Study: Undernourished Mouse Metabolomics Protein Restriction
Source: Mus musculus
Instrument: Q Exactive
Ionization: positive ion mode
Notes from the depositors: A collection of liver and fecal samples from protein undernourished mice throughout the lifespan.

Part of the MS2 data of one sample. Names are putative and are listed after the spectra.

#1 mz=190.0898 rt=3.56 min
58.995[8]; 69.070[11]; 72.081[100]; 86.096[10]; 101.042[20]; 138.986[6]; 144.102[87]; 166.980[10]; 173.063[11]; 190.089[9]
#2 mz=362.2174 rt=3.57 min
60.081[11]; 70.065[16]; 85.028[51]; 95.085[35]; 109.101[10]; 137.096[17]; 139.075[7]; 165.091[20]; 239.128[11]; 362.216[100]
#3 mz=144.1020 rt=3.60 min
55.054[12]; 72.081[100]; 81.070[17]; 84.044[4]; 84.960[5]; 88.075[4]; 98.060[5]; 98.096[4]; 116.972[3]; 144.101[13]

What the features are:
1 (190.0898): C8H16NO2S+; most likely C8H15NO2S as [M+H]+. No structure assigned. Likely class: Carboxylic acids and derivatives.
Peak formulas, by exact mass: 190.089 precursor; 173.063 C8H13O2S+ loss of NH3; 144.102 C7H14NO2+ loss of CH2S; 101.042 C5H9S+ loss of C3H7NO2; 86.096 C5H12N+; 72.081 C4H10N+; 69.070 C5H9+; 58.995 C2H3S+
Chance of each structure for C8H15NO2S [M+H]+: 2-butyl-1,3-thiazolidine-4-carboxylic acid, CCCCC1NC(C(=O)O)CS1, p=11%; 2-(2-methylpropyl)-1,3-thiazolidine-4-carboxylic acid, CC(C)CC1NC(C(=O)O)CS1, p=6%; 2-butan-2-yl-1,3-thiazolidine-4-carboxylic acid, CCC(C)C1NC(C(=O)O)CS1, p=4%; not listed, p=79%
2 (362.2174): [M+H]+ of CAR 10:1;O3, C17H31NO7.
Peak formulas, by exact mass: 362.216 precursor; 165.091 C10H13O2+; 139.075 C8H11O2+; 137.096 C9H13O+; 109.101 C8H13+; 95.085 C7H11+; 85.028 C4H5O2+; 70.065 C4H8N+; 60.081 C3H10N+
3 (144.1020): Ion formula C7H14NO2+; adduct and structure open.
Peak formulas, by exact mass: 144.101 precursor; 98.060 C5H8NO+ loss of C2H6O; 88.075 C4H10NO+ loss of C3H4O; 81.070 C6H9+ loss of CH5NO2; 72.081 C4H10N+ loss of C3H4O2; 55.054 C4H7+ loss of C3H7NO2
